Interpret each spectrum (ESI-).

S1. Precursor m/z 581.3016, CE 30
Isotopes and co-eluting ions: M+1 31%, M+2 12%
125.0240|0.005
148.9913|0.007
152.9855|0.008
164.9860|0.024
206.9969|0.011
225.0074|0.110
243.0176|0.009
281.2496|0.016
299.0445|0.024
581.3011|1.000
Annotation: The ion is C27H49O11S-. Class: Glycerolipids. (p = 0.96). Observed at 7.9 min.
Assigned peaks: m/z 581.3011 C27H49O11S- (precursor) | m/z 299.0445 C9H15O9S- | m/z 243.0176 C6H11O8S- | m/z 225.0074 C6H9O7S- | m/z 206.9969 C6H7O6S- | m/z 164.9860 C4H5O5S- | m/z 152.9855 C3H5O5S- | m/z 148.9913 C4H5O4S- | m/z 125.0240 C6H5O3-

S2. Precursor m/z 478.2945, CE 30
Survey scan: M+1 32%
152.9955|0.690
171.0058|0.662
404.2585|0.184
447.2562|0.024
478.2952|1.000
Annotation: The ion is C23H45NO7P-. (p = 0.98). Observed at 7.9 min.
Assigned peaks: m/z 478.2952 C23H45NO7P- (precursor) | m/z 171.0058 C3H8O6P- | m/z 152.9955 C3H6O5P-

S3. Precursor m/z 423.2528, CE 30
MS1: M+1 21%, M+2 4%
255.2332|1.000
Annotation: Likely formula C20H41O7P ([M-H]-, ion C20H40O7P-). Class: Glycerophospholipids. (p = 0.97). Observed at 8.5 min.
Possible structures for C20H41O7P [M-H]- (probability): CCCCCCCCCCCCCCCC(=O)OCC(O)COP(=O)(O)OC 0.46 | CCCCCCCCCCCCCCCC(=O)OC(CO)COP(=O)(O)OC (in silico) 0.04 | none of these 0.50
Assigned peaks: m/z 255.2332 C16H31O2- (loss of C4H9O5P)

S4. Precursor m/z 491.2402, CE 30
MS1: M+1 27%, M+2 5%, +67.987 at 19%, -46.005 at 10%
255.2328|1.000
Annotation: The ion is C21H41NaO9P-. Another ion of the same compound would help confirm this. (p = 0.95). Observed at 8.5 min.
Assigned peaks: m/z 255.2328 C16H31O2-

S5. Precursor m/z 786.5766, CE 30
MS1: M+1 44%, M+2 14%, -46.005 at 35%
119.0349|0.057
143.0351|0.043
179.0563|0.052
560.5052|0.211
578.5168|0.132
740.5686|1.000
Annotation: The ion is C43H80NO11-. Class: Sphingolipids. (p = 1.00). Observed at 8.6 min.
Assigned peaks: m/z 740.5686 C42H78NO9- (loss of CH2O2) | m/z 578.5168 C36H68NO4- | m/z 560.5052 C36H66NO3- | m/z 179.0563 C6H11O6- | m/z 143.0351 C6H7O4- | m/z 119.0349 C4H7O4-

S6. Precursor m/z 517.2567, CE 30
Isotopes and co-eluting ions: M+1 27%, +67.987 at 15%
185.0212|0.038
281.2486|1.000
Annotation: Likely formula C22H43O7P ([M-H+HCOONa]-, ion C23H43NaO9P-). Another ion of the same compound would help confirm this. (p = 0.93). Observed at 8.8 min.
Assigned peaks: m/z 281.2486 C18H33O2-

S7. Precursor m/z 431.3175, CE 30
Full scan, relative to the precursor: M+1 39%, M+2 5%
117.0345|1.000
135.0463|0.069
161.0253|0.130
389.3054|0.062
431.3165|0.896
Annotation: Likely formula C27H44O4 ([M-H]-, ion C27H43O4-). (p = 0.99). Observed at 9.1 min.
Assigned peaks: m/z 431.3165 C27H43O4- (precursor) | m/z 389.3054 C25H41O3- (loss of C2H2O) | m/z 117.0345 C8H5O-

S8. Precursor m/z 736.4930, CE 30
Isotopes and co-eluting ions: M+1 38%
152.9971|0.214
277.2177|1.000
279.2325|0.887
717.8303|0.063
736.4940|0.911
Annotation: Likely formula C41H72NO8P ([M-H]-, ion C41H71NO8P-). Class: Glycerophospholipids. (p = 1.00). Observed at 9.3 min.
Assigned peaks: m/z 736.4940 C41H71NO8P- (precursor) | m/z 279.2325 C18H31O2- | m/z 277.2177 C18H29O2-

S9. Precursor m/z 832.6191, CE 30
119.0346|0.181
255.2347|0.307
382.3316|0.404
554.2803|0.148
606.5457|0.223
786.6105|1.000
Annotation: The ion is C45H86NO12-. (p = 0.99). Observed at 10.2 min.
Assigned peaks: m/z 786.6105 C44H84NO10- (loss of CH2O2) | m/z 606.5457 C38H72NO4- | m/z 382.3316 C23H44NO3- | m/z 119.0346 C4H7O4-

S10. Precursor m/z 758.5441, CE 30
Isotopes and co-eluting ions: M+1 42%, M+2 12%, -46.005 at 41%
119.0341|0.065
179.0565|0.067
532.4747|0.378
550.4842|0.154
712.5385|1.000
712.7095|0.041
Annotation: The ion is C41H76NO11-. (p = 1.00). Observed at 10.4 min.
Assigned peaks: m/z 712.5385 C40H74NO9- (loss of CH2O2) | m/z 550.4842 C34H64NO4- | m/z 532.4747 C34H62NO3- | m/z 179.0565 C6H11O6- | m/z 119.0341 C4H7O4-

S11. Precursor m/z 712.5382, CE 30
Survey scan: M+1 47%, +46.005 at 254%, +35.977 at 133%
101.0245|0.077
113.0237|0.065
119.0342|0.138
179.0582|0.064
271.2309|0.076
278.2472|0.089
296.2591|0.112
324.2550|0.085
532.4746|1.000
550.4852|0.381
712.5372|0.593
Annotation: The ion is C40H74NO9-. (p = 0.99). Observed at 10.4 min.
Assigned peaks: m/z 712.5372 C40H74NO9- (precursor) | m/z 550.4852 C34H64NO4- (loss of C6H10O5) | m/z 532.4746 C34H62NO3- (loss of C6H12O6) | m/z 324.2550 C19H34NO3- | m/z 296.2591 C18H34NO2- | m/z 119.0342 C4H7O4- | m/z 113.0237 C5H5O3- | m/z 101.0245 C4H5O3-

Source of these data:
Sample origin: Ipomoea batatas
MS platform: Shimadzu LCMS-9030
Preparation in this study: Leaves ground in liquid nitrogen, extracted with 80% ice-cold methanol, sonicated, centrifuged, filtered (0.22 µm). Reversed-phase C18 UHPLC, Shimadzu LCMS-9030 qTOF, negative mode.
Run details: strain: Bellevue; material: leaves; extract: 80% methanol; method: reversed-phase C18, negative mode, Shimadzu LCMS-9030 qTOF; chromatography: Reversed phase; Shim pack Velox C18 (100 x 2.1 mm, 2.7 um)
Dataset: Metabolomic profiles of sweet potato (Ipomoea batatas) cultivars: Insights into biochemical differences
Repository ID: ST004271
